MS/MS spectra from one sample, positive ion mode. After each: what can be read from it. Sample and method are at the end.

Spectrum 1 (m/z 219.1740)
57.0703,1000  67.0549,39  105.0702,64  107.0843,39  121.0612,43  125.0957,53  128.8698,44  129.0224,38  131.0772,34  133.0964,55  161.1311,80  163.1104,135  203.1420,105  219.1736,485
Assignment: C15H23O+; most likely C15H22O as [M+H]+. No structure assigned. (p = 0.95).
Peak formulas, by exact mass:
- 57.0703 = C4H9+
- 105.0702 = C8H9+
- 125.0957 = C8H13O+ loss of C7H10
- 161.1311 = C12H17+ loss of C3H6O
- 163.1104 = C11H15O+ loss of C4H8
- 203.1420 = C14H19O+ loss of CH4
- 219.1736 = C15H23O+ (precursor)
Chance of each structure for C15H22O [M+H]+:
- 3,5-Di-tert-butylbenzaldehyde, CC(C)(C)c1cc(C=O)cc(C(C)(C)C)c1, p=14%
- other, p=86%

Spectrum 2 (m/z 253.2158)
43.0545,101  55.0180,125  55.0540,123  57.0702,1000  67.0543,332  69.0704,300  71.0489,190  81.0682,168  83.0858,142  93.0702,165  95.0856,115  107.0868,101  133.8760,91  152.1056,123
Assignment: Composition C16H29O2+; not identified further. (p = 1.00).
Peak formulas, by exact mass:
- 43.0545 = C3H7+
- 55.0180 = C3H3O+
- 55.0540 = C4H7+
- 57.0702 = C4H9+
- 67.0543 = C5H7+
- 69.0704 = C5H9+
- 71.0489 = C4H7O+
- 83.0858 = C6H11+
- 93.0702 = C7H9+
- 95.0856 = C7H11+
Chance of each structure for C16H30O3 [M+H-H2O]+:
- 9-Oxohexadecanoic acid, CCCCCCCC(=O)CCCCCCCC(=O)O, p=11%
- other, p=89%

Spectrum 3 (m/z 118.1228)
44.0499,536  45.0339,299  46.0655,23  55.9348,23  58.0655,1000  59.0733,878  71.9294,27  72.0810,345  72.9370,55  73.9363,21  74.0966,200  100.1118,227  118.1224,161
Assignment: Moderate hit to N,N-Diethylethanolamine, CCN(CC)CCO; C6H15NO as [M+H]+. The formula is firmer than the structure. (Organonitrogen compounds). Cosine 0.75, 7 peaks.
Peak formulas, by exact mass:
- 44.0499 = C2H6N+ loss of C4H10O
- 45.0339 = C2H5O+ loss of C4H11N
- 46.0655 = C2H8N+ loss of C4H8O
- 58.0655 = C3H8N+ loss of C3H8O
- 72.0810 = C4H10N+ loss of C2H6O
- 74.0966 = C4H12N+ loss of C2H4O
- 100.1118 = C6H14N+ loss of H2O
- 118.1224 = C6H16NO+ (precursor)

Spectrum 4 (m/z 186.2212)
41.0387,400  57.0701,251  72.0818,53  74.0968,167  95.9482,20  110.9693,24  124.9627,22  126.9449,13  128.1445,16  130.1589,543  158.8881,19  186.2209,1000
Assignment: Composition C12H28N+; not identified further. Likely class: Organonitrogen compounds. (p = 1.00).
Peak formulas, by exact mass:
- 41.0387 = C3H5+
- 57.0701 = C4H9+
- 74.0968 = C4H12N+
- 130.1589 = C8H20N+ loss of C4H8
- 186.2209 = C12H28N+ (precursor)

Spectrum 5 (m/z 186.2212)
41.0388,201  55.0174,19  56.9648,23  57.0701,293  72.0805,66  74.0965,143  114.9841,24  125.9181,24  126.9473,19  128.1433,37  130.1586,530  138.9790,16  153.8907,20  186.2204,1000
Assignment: Composition C12H28N+; not identified further. Likely class: Organonitrogen compounds. (p = 1.00).
Peak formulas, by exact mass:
- 41.0388 = C3H5+
- 57.0701 = C4H9+
- 72.0805 = C4H10N+
- 74.0965 = C4H12N+
- 128.1433 = C8H18N+ loss of C4H10
- 130.1586 = C8H20N+ loss of C4H8
- 186.2204 = C12H28N+ (precursor)

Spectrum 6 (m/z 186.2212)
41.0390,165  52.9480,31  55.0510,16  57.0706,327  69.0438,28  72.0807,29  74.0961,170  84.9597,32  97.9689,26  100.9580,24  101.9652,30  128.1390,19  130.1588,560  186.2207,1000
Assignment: Composition C12H28N+; not identified further. Likely class: Organonitrogen compounds. (p = 1.00).
Peak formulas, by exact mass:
- 41.0390 = C3H5+
- 57.0706 = C4H9+
- 72.0807 = C4H10N+
- 74.0961 = C4H12N+
- 130.1588 = C8H20N+ loss of C4H8
- 186.2207 = C12H28N+ (precursor)

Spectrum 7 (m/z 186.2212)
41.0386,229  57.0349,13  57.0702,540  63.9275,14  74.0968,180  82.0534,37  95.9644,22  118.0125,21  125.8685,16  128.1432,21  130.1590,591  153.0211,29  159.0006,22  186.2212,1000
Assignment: Composition C12H28N+; not identified further. Likely class: Organonitrogen compounds. (p = 1.00).
Peak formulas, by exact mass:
- 41.0386 = C3H5+
- 57.0702 = C4H9+
- 74.0968 = C4H12N+
- 130.1590 = C8H20N+ loss of C4H8
- 186.2212 = C12H28N+ (precursor)

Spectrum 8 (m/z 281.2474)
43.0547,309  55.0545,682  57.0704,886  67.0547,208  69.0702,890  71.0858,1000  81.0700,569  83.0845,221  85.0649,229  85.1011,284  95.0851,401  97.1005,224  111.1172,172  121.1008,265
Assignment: Composition C18H33O2+; not identified further. Likely class: Fatty Acyls. (p = 1.00).
Peak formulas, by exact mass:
- 43.0547 = C3H7+
- 55.0545 = C4H7+
- 57.0704 = C4H9+
- 67.0547 = C5H7+
- 69.0702 = C5H9+
- 71.0858 = C5H11+
- 81.0700 = C6H9+
- 83.0845 = C6H11+
- 85.0649 = C5H9O+
- 85.1011 = C6H13+
- 95.0851 = C7H11+
- 97.1005 = C7H13+
- 111.1172 = C8H15+
- 121.1008 = C9H13+

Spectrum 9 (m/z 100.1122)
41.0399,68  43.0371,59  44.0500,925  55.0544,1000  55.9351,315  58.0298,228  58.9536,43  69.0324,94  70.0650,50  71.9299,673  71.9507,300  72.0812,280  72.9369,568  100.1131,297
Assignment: C6H14N+; most likely C6H13N as [M+H]+. No structure assigned. (p = 0.97).
Peak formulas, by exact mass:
- 44.0500 = C2H6N+ loss of C4H8
- 55.0544 = C4H7+ loss of C2H7N
- 70.0650 = C4H8N+ loss of C2H6
- 72.0812 = C4H10N+ loss of C2H4
Chance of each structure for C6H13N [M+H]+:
- CC1CCCCN1, p=23%
- 4-Methylpiperidine, CC1CCNCC1, p=6%
- Hexamethyleneimine, C1CCCNCC1, p=5%
- Cyclohexylamine, NC1CCCCC1, p=5%
- other, p=61%

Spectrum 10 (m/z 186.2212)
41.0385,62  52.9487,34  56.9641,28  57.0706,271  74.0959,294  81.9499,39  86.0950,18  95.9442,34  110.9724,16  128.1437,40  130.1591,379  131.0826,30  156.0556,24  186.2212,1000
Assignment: Composition C12H28N+; not identified further. Likely class: Organonitrogen compounds. (p = 1.00).
Peak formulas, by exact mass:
- 41.0385 = C3H5+
- 57.0706 = C4H9+
- 74.0959 = C4H12N+
- 128.1437 = C8H18N+ loss of C4H10
- 130.1591 = C8H20N+ loss of C4H8
- 186.2212 = C12H28N+ (precursor)

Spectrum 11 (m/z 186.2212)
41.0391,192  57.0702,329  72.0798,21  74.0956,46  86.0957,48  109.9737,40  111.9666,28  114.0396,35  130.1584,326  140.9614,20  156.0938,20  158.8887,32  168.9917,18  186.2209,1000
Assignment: Composition C12H28N+; not identified further. Likely class: Organonitrogen compounds. (p = 1.00).
Peak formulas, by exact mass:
- 41.0391 = C3H5+
- 57.0702 = C4H9+
- 72.0798 = C4H10N+
- 74.0956 = C4H12N+
- 86.0957 = C5H12N+
- 130.1584 = C8H20N+ loss of C4H8
- 186.2209 = C12H28N+ (precursor)

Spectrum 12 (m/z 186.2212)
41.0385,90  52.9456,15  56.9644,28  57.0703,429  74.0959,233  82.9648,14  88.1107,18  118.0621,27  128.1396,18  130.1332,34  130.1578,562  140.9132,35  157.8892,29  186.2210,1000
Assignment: Composition C12H28N+; not identified further. Likely class: Organonitrogen compounds. (p = 1.00).
Peak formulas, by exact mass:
- 41.0385 = C3H5+
- 57.0703 = C4H9+
- 74.0959 = C4H12N+
- 130.1578 = C8H20N+ loss of C4H8
- 186.2210 = C12H28N+ (precursor)

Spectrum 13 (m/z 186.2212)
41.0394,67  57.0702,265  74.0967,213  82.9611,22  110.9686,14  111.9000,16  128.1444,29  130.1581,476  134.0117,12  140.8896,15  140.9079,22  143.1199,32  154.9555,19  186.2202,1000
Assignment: Composition C12H28N+; not identified further. Likely class: Organonitrogen compounds. (p = 1.00).
Peak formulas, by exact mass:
- 41.0394 = C3H5+
- 57.0702 = C4H9+
- 74.0967 = C4H12N+
- 130.1581 = C8H20N+ loss of C4H8
- 186.2202 = C12H28N+ (precursor)

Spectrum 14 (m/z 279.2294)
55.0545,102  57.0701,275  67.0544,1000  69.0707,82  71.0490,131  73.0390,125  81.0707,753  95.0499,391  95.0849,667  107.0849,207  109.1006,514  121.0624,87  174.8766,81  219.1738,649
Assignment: Composition C18H31O2+; not identified further. Likely class: Fatty Acyls. (p = 1.00).
Peak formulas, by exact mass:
- 55.0545 = C4H7+
- 57.0701 = C4H9+
- 67.0544 = C5H7+
- 69.0707 = C5H9+
- 71.0490 = C4H7O+
- 81.0707 = C6H9+
- 95.0499 = C6H7O+
- 95.0849 = C7H11+
- 107.0849 = C8H11+
- 109.1006 = C8H13+
- 219.1738 = C15H23O+ loss of C3H8O

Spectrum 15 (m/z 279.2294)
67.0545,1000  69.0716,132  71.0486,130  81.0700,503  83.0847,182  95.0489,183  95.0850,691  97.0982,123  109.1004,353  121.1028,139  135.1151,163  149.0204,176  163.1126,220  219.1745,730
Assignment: Composition C18H31O2+; not identified further. Likely class: Fatty Acyls. (p = 1.00).
Peak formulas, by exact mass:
- 67.0545 = C5H7+
- 71.0486 = C4H7O+
- 81.0700 = C6H9+
- 83.0847 = C6H11+
- 95.0489 = C6H7O+
- 95.0850 = C7H11+
- 109.1004 = C8H13+
- 219.1745 = C15H23O+ loss of C3H8O

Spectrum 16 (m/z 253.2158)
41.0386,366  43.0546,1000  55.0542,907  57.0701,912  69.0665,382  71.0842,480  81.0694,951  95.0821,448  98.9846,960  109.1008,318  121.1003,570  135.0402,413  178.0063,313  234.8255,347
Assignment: Composition C16H29O2+; not identified further. (p = 0.98).
Peak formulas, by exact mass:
- 41.0386 = C3H5+
- 43.0546 = C3H7+
- 55.0542 = C4H7+
- 57.0701 = C4H9+
- 81.0694 = C6H9+
- 109.1008 = C8H13+
- 121.1003 = C9H13+

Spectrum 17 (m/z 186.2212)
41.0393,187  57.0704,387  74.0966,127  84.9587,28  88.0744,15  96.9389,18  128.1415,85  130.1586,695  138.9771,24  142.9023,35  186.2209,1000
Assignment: Composition C12H28N+; not identified further. Likely class: Organonitrogen compounds. (p = 1.00).
Peak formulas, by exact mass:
- 41.0393 = C3H5+
- 57.0704 = C4H9+
- 74.0966 = C4H12N+
- 130.1586 = C8H20N+ loss of C4H8
- 186.2209 = C12H28N+ (precursor)

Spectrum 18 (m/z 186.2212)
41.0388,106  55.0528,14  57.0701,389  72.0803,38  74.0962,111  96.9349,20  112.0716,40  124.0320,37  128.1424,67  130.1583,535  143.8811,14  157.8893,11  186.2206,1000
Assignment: Composition C12H28N+; not identified further. Likely class: Organonitrogen compounds. (p = 1.00).
Peak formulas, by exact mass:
- 41.0388 = C3H5+
- 57.0701 = C4H9+
- 72.0803 = C4H10N+
- 74.0962 = C4H12N+
- 128.1424 = C8H18N+ loss of C4H10
- 130.1583 = C8H20N+ loss of C4H8
- 186.2206 = C12H28N+ (precursor)

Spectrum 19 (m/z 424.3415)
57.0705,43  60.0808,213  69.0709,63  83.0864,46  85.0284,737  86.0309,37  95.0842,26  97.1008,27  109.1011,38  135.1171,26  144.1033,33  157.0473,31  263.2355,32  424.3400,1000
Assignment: Composition C25H46NO4+; not identified further. Likely class: Fatty Acyls. (p = 1.00).
Peak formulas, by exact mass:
- 57.0705 = C4H9+
- 60.0808 = C3H10N+
- 85.0284 = C4H5O2+
- 109.1011 = C8H13+
- 263.2355 = C18H31O+
- 424.3400 = C25H46NO4+ (precursor)

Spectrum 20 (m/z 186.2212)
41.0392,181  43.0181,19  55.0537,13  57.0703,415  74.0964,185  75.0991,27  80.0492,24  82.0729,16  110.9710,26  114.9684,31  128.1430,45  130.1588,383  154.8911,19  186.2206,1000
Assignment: Composition C12H28N+; not identified further. Likely class: Organonitrogen compounds. (p = 1.00).
Peak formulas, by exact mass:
- 41.0392 = C3H5+
- 57.0703 = C4H9+
- 74.0964 = C4H12N+
- 128.1430 = C8H18N+ loss of C4H10
- 130.1588 = C8H20N+ loss of C4H8
- 186.2206 = C12H28N+ (precursor)

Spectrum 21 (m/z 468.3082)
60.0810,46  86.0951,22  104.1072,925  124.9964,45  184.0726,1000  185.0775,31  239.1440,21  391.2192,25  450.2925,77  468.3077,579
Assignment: lysophosphatidylcholine; LPC 14:0; C22H46NO7P; [M+H]+.
Peak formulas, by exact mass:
- 60.0810 = C3H10N+
- 104.1072 = C5H14NO+
- 184.0726 = C5H15NO4P+
- 468.3077 = C22H47NO7P+ (precursor)

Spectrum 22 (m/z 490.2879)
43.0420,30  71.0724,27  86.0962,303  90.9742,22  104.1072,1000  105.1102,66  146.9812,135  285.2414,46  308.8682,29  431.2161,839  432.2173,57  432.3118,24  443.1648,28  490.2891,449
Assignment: C22H46NO7P, seen as [M+Na]+: LPC 14:0. Class: lysophosphatidylcholine. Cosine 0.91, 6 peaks.
Peak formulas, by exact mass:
- 86.0962 = C5H12N+
- 104.1072 = C5H14NO+
- 146.9812 = C2H5NaO4P+
- 285.2414 = C17H33O3+
- 431.2161 = C19H37NaO7P+ loss of C3H9N
- 490.2891 = C22H46NNaO7P+ (precursor)

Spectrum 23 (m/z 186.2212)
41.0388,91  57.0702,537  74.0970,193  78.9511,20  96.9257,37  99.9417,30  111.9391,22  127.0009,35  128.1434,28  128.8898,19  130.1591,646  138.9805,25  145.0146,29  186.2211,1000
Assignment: Composition C12H28N+; not identified further. Likely class: Organonitrogen compounds. (p = 1.00).
Peak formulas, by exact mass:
- 41.0388 = C3H5+
- 57.0702 = C4H9+
- 74.0970 = C4H12N+
- 128.1434 = C8H18N+ loss of C4H10
- 130.1591 = C8H20N+ loss of C4H8
- 186.2211 = C12H28N+ (precursor)

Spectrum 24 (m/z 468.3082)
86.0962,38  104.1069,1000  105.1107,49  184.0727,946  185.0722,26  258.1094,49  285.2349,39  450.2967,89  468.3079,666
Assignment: lysophosphatidylcholine; LPC 14:0; C22H46NO7P; [M+H]+.
Peak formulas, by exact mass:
- 104.1069 = C5H14NO+
- 184.0727 = C5H15NO4P+
- 258.1094 = C8H21NO6P+
- 450.2967 = C22H45NO6P+ loss of H2O
- 468.3079 = C22H47NO7P+ (precursor)

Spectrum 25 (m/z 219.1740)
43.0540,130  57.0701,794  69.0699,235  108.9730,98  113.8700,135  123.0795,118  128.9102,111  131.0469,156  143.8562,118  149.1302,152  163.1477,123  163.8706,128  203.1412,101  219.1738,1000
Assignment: Composition C15H23O+; not identified further. (p = 0.98).
Peak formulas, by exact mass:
- 43.0540 = C3H7+
- 57.0701 = C4H9+
- 69.0699 = C5H9+
- 123.0795 = C8H11O+ loss of C7H12
- 163.1477 = C12H19+ loss of C3H4O
- 219.1738 = C15H23O+ (precursor)

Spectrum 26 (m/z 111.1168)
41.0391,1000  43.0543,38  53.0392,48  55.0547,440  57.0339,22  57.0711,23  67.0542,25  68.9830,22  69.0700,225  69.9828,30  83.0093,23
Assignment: Composition C8H15+; not identified further. (p = 1.00).
Peak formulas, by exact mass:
- 41.0391 = C3H5+ loss of C5H10
- 53.0392 = C4H5+ loss of C4H10
- 55.0547 = C4H7+ loss of C4H8
- 69.0700 = C5H9+ loss of C3H6

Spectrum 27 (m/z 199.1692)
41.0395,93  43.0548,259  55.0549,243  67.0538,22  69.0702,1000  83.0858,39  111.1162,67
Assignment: Composition C12H23O2+; not identified further. (p = 1.00).
Peak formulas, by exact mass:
- 41.0395 = C3H5+
- 43.0548 = C3H7+
- 55.0549 = C4H7+
- 69.0702 = C5H9+
- 111.1162 = C8H15+ loss of C4H8O2
Chance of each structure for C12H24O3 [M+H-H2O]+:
- CC(C)C(=O)OCC(C)(C)C(O)C(C)C, p=11%
- other, p=89%

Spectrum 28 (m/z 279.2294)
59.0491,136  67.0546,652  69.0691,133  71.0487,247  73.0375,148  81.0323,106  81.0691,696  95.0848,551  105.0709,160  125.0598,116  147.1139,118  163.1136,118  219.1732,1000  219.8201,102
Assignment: Composition C18H31O2+; not identified further. Likely class: Fatty Acyls. (p = 1.00).
Peak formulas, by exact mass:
- 59.0491 = C3H7O+
- 67.0546 = C5H7+
- 69.0691 = C5H9+
- 71.0487 = C4H7O+
- 81.0323 = C5H5O+
- 81.0691 = C6H9+
- 95.0848 = C7H11+
- 125.0598 = C7H9O2+
- 219.1732 = C15H23O+ loss of C3H8O

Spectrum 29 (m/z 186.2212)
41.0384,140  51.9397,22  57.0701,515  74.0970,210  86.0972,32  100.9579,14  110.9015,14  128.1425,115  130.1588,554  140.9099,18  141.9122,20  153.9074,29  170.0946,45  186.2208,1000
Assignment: Composition C12H28N+; not identified further. Likely class: Organonitrogen compounds. (p = 1.00).
Peak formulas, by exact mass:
- 41.0384 = C3H5+
- 57.0701 = C4H9+
- 74.0970 = C4H12N+
- 86.0972 = C5H12N+
- 128.1425 = C8H18N+ loss of C4H10
- 130.1588 = C8H20N+ loss of C4H8
- 186.2208 = C12H28N+ (precursor)

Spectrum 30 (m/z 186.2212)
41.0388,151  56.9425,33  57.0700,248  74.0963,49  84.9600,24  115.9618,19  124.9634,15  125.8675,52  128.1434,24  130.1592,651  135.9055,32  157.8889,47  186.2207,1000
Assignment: Composition C12H28N+; not identified further. Likely class: Organonitrogen compounds. (p = 1.00).
Peak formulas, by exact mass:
- 41.0388 = C3H5+
- 57.0700 = C4H9+
- 74.0963 = C4H12N+
- 130.1592 = C8H20N+ loss of C4H8
- 186.2207 = C12H28N+ (precursor)

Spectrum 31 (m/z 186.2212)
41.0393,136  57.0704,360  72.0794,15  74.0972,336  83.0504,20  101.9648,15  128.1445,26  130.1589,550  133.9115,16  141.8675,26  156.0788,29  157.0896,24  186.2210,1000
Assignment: Composition C12H28N+; not identified further. Likely class: Organonitrogen compounds. (p = 1.00).
Peak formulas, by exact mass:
- 41.0393 = C3H5+
- 57.0704 = C4H9+
- 74.0972 = C4H12N+
- 130.1589 = C8H20N+ loss of C4H8
- 186.2210 = C12H28N+ (precursor)

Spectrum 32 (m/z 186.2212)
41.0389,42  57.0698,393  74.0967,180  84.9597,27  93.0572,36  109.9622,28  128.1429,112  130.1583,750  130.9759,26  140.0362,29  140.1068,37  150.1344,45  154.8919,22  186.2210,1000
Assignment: Composition C12H28N+; not identified further. Likely class: Organonitrogen compounds. (p = 1.00).
Peak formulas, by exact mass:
- 41.0389 = C3H5+
- 57.0698 = C4H9+
- 74.0967 = C4H12N+
- 128.1429 = C8H18N+ loss of C4H10
- 130.1583 = C8H20N+ loss of C4H8
- 186.2210 = C12H28N+ (precursor)

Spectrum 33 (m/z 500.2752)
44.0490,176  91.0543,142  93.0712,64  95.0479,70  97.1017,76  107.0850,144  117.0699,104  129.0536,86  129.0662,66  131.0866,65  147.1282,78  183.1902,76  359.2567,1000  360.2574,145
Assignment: Lipid: LPE 20:5 (C25H42NO7P, [M+H]+).
Peak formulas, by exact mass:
- 44.0490 = C2H6N+
- 91.0543 = C7H7+
- 97.1017 = C7H13+
- 107.0850 = C8H11+
- 117.0699 = C9H9+
- 129.0536 = C6H9O3+
- 359.2567 = C23H35O3+

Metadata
Source: Homo sapiens
Instrument: 6545 Q-TOF LC/MS
Study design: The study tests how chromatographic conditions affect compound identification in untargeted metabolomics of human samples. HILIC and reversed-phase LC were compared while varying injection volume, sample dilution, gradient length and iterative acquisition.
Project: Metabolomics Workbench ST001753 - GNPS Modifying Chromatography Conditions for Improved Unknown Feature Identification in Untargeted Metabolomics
